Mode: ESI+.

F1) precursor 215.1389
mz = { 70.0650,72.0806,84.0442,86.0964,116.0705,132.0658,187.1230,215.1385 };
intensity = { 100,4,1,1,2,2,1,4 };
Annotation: Ion formula C10H19N2O3+; adduct and structure open. Retention 578 s. Energy setting: 50.
Peak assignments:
  215.1385: precursor
  70.0650: C4H8N+

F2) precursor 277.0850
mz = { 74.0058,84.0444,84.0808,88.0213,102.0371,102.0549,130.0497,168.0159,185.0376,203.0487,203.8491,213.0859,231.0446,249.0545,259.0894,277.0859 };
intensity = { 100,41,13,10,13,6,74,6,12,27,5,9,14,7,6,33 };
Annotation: Ion formula C10H17N2O5S+; adduct and structure open. Likely class: Carboxylic acids and derivatives. Retention 576 s. Energy setting: 50.
Peak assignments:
  277.0859: precursor
  249.0545: C8H13N2O5S+
  213.0859: C9H13N2O4+
  203.0487: C7H11N2O3S+
  185.0376: C7H9N2O2S+
  130.0497: C5H8NO3+
  102.0549: C4H8NO2+
  102.0371: C4H8NS+
  88.0213: C3H6NS+
  84.0808: C5H10N+
  84.0444: C4H6NO+
  74.0058: C2H4NS+

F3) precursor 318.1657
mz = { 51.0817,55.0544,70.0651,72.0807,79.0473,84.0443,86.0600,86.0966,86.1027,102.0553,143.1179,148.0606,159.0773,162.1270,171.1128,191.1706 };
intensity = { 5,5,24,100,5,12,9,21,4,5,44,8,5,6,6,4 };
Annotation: C13H24N3O6+; most likely C13H23N3O6 as [M+H]+. No structure assigned. Retention 576 s. Energy setting: 50.
Ranked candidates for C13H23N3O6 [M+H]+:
  Val-Ala-Glu, CC(NC(=O)C(N)C(C)C)C(=O)NC(CCC(=O)O)C(=O)O (15%)
  Ala-Val-Glu, CC(N)C(=O)NC(C(=O)NC(CCC(=O)O)C(=O)O)C(C)C (5%)
  none of these (80%)
Peak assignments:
  171.1128: C8H15N2O2+
  162.1270: C11H16N+
  148.0606: C5H10NO4+
  143.1179: C7H15N2O+
  102.0553: C4H8NO2+
  86.0966: C5H12N+
  86.0600: C4H8NO+
  84.0443: C4H6NO+
  72.0807: C4H10N+
  70.0651: C4H8N+
  55.0544: C4H7+

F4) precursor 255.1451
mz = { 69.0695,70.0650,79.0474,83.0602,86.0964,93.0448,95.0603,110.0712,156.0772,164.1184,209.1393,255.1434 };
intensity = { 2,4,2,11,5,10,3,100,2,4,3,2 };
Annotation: Formula C11H18N4O3, ion [M+H]+. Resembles histidyl-dl-valine (CC(C)C(NC(=O)C(N)Cc1cnc[nH]1)C(=O)O) but not peak for peak; possibly an isomer. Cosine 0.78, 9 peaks. Retention 577 s. Energy setting: 50.
Peak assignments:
  255.1434: precursor
  209.1393: C10H17N4O+
  164.1184: C9H14N3+
  156.0772: C6H10N3O2+
  110.0712: C5H8N3+
  95.0603: C5H7N2+
  93.0448: C5H5N2+
  86.0964: C5H12N+
  83.0602: C4H7N2+
  70.0650: C4H8N+
  69.0695: C5H9+

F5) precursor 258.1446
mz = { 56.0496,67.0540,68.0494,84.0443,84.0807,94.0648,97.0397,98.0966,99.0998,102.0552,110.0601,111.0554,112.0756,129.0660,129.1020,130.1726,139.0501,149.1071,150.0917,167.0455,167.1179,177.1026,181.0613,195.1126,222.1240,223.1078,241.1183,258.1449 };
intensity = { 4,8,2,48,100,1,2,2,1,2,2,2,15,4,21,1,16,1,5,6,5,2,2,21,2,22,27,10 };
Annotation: Ion formula C11H20N3O4+; adduct and structure open. Possibly formed in the source. Retention 576 s. Energy setting: 50.
Peak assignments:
  258.1449: precursor
  241.1183: C11H17N2O4+
  223.1078: C11H15N2O3+
  195.1126: C10H15N2O2+
  167.1179: C9H15N2O+
  150.0917: C9H12NO+
  139.0501: C6H7N2O2+
  129.1020: C6H13N2O+
  112.0756: C6H10NO+
  84.0807: C5H10N+
  84.0443: C4H6NO+
  67.0540: C5H7+

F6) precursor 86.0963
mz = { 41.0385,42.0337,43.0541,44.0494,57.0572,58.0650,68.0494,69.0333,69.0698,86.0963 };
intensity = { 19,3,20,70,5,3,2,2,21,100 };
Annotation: Ion formula C5H12N+; adduct and structure open. Possibly formed in the source. Retention 576 s. Energy setting: 50.
Peak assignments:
  86.0963: precursor
  69.0698: C5H9+
  58.0650: C3H8N+
  44.0494: C2H6N+
  43.0541: C3H7+
  42.0337: C2H4N+
  41.0385: C3H5+

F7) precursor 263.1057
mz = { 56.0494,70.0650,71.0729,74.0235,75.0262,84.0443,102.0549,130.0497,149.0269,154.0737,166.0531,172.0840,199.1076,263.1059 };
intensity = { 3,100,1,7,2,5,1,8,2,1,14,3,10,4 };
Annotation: C10H19N2O4S+; most likely C10H18N2O4S as [M+H]+. No structure assigned. Retention 577 s. Energy setting: 50.
Ranked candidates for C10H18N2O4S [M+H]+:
  CS(=O)CCC(NC(=O)C1CCCN1)C(=O)O (in silico) (21%)
  none of these (79%)
Peak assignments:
  263.1059: precursor
  199.1076: C9H15N2O3+
  166.0531: C5H12NO3S+
  130.0497: C5H8NO3+
  84.0443: C4H6NO+
  74.0235: C2H4NO2+
  70.0650: C4H8N+

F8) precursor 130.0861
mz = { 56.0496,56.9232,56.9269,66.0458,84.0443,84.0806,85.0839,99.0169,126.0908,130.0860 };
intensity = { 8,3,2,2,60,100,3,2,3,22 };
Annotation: Ion formula C6H12NO2+; adduct and structure open. Likely class: Carboxylic acids and derivatives. Possibly formed in the source. Retention 576 s. Energy setting: 50.
Peak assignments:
  130.0860: precursor
  84.0806: C5H10N+
  84.0443: C4H6NO+
  56.0496: C3H6N+

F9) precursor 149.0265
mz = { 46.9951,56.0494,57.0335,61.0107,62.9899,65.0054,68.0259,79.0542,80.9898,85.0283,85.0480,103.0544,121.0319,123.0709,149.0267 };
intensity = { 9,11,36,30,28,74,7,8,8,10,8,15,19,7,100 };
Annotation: Ion formula C5H9O3S+; adduct and structure open. Retention 577 s. Energy setting: 50.
Peak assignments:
  149.0267: precursor
  121.0319: C4H9O2S+
  85.0283: C4H5O2+
  65.0054: CH5OS+
  62.9899: CH3OS+
  61.0107: C2H5S+
  57.0335: C3H5O+
  46.9951: CH3S+

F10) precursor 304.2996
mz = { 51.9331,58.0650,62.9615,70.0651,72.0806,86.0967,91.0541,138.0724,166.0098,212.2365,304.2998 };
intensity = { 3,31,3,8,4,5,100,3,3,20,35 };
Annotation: Ion formula C21H38N+; adduct and structure open. Retention 576 s. Energy setting: 50.
Peak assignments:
  304.2998: precursor
  212.2365: C14H30N+
  91.0541: C7H7+
  86.0967: C5H12N+
  72.0806: C4H10N+
  70.0651: C4H8N+
  58.0650: C3H8N+

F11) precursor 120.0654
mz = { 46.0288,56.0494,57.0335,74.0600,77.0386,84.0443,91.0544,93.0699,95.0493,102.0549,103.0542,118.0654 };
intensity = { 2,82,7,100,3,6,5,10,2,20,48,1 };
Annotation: C4H10NO3+; most likely C4H9NO3 as [M+H]+. No structure assigned. Retention 578 s. Energy setting: 50.
Ranked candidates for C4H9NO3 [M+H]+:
  threonine, CC(O)C(N)C(=O)O (16%)
  none of these (84%)
Peak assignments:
  102.0549: C4H8NO2+
  84.0443: C4H6NO+
  74.0600: C3H8NO+
  57.0335: C3H5O+
  56.0494: C3H6N+

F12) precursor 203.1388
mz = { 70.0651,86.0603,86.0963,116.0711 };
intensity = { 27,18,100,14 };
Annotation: Ion formula C9H19N2O3+; adduct and structure open. Likely class: Carboxylic acids and derivatives. Retention 576 s. Energy setting: 50.
Peak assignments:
  116.0711: C5H10NO2+
  86.0963: C5H12N+
  86.0603: C4H8NO+
  70.0651: C4H8N+

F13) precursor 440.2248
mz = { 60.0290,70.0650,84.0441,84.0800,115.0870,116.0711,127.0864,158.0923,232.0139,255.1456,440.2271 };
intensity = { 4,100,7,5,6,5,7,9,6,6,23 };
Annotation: C18H30N7O6+; most likely C18H29N7O6 as [M+H]+. No structure assigned. Retention 576 s. Energy setting: 50.
Ranked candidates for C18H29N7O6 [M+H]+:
  N=C(N)NCCCC(NC(=O)C1CCCN1C(=O)CNC(=O)C1CCC(=O)N1)C(=O)O (in silico) (16%)
  none of these (84%)
Peak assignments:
  440.2271: precursor
  255.1456: C11H19N4O3+
  158.0923: C6H12N3O2+
  127.0864: C6H11N2O+
  116.0711: C5H10NO2+
  115.0870: C5H11N2O+
  84.0800: C5H10N+
  84.0441: C4H6NO+
  70.0650: C4H8N+

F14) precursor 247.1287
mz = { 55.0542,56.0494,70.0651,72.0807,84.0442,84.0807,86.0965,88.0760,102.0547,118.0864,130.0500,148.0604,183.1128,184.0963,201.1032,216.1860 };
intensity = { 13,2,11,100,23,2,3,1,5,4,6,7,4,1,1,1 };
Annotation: Level 2: Val-Glu | C10H18N2O5 | [M+H]+ | CC(C)C(N)C(=O)NC(CCC(=O)O)C(=O)O. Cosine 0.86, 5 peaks. Retention 577 s. Energy setting: 50.
Peak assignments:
  148.0604: C5H10NO4+ (piece *NC(CCC(=O)O)C(=O)O)
  130.0500: C5H8NO3+
  102.0547: C4H8NO2+
  84.0442: C4H6NO+
  72.0807: C4H10N+ valine immonium

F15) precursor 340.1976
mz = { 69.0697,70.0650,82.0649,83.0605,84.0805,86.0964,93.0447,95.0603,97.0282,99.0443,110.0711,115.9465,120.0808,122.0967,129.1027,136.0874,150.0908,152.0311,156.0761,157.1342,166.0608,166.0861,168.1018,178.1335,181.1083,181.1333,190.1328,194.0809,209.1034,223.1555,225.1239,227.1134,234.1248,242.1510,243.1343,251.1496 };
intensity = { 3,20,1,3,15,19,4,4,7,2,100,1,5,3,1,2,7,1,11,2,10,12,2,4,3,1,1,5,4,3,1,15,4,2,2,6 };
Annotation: C15H26N5O4+; most likely C15H25N5O4 as [M+H]+. No structure assigned. Retention 576 s. Energy setting: 50.
Ranked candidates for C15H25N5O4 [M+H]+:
  CCC(C)C(N)C(=O)NC(Cc1cnc[nH]1)C(=O)NC(C)C(=O)O (46%)
  CC(C)CC(N)C(=O)NC(Cc1cnc[nH]1)C(=O)NC(C)C(=O)O (4%)
  none of these (50%)
Peak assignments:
  251.1496: C12H19N4O2+
  227.1134: C9H15N4O3+
  209.1034: C9H13N4O2+
  194.0809: C10H12NO3+
  166.0861: C9H12NO2+
  166.0608: C7H8N3O2+
  156.0761: C6H10N3O2+
  150.0908: C9H12NO+
  120.0808: C8H10N+
  110.0711: C5H8N3+
  97.0282: C5H5O2+
  86.0964: C5H12N+
  84.0805: C5H10N+
  70.0650: C4H8N+

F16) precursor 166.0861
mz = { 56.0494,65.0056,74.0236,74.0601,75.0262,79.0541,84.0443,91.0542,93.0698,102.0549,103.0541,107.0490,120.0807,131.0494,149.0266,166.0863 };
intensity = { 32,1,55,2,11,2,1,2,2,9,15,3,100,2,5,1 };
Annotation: Ion formula C9H12NO2+; adduct and structure open. Retention 577 s. Energy setting: 50.
Peak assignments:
  166.0863: precursor
  120.0807: C8H10N+
  103.0541: C8H7+
  102.0549: C4H8NO2+
  74.0236: C2H4NO2+
  56.0494: C3H6N+

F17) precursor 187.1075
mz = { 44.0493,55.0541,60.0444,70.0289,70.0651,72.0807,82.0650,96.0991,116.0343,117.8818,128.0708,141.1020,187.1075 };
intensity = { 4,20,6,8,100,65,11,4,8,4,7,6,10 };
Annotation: Ion formula C8H15N2O3+; adduct and structure open. Possibly formed in the source. Retention 577 s. Energy setting: 50.
Peak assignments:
  187.1075: precursor
  141.1020: C7H13N2O+
  128.0708: C6H10NO2+
  116.0343: C4H6NO3+
  82.0650: C5H8N+
  72.0807: C4H10N+
  70.0651: C4H8N+
  70.0289: C3H4NO+
  60.0444: C2H6NO+
  55.0541: C4H7+
  44.0493: C2H6N+

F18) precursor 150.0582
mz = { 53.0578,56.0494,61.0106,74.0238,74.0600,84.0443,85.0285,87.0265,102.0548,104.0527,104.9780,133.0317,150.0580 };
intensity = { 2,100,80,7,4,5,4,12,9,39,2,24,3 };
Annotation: Neutral formula C5H11NO2S ([M+H]+); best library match Methionine, SMILES CSCCC(N)C(=O)O. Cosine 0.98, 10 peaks. Retention 576 s. Energy setting: 50.
Peak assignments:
  150.0580: precursor
  133.0317: C5H9O2S+
  104.0527: C4H10NS+
  102.0548: C4H8NO2+
  87.0265: C4H7S+
  85.0285: C4H5O2+
  84.0443: C4H6NO+
  74.0600: C3H8NO+
  74.0238: C2H4NO2+
  61.0106: C2H5S+
  56.0494: C3H6N+

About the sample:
Organism or sample type: Escherichia coli
Instrument: Thermo Orbitrap Exploris 240
Time: 0 h
Material: culture supernatant
Strain: clinical isolate
Treatment: untreated growth control
Study: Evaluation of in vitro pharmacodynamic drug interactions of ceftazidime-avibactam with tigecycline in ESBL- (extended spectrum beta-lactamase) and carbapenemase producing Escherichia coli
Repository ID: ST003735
